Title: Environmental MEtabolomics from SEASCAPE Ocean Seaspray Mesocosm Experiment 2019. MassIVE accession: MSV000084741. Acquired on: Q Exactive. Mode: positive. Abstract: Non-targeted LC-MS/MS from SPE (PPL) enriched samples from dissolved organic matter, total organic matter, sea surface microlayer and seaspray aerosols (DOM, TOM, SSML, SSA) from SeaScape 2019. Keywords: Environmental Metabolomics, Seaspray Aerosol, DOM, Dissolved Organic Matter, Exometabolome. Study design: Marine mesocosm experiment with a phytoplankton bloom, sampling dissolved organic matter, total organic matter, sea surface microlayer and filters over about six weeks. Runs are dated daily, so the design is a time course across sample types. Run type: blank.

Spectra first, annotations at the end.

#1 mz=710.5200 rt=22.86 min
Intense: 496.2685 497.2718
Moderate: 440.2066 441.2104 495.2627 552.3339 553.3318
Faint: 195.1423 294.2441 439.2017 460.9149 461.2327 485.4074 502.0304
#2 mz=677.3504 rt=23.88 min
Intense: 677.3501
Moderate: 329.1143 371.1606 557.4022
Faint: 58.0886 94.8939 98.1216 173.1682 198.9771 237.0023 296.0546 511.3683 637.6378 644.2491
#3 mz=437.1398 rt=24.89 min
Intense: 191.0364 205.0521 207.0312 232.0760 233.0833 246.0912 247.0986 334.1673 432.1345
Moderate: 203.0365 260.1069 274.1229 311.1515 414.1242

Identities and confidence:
1 (710.5200): No confident match or formula.
2 (677.3504): Unknown.
3 (437.1398): No confident match or formula.
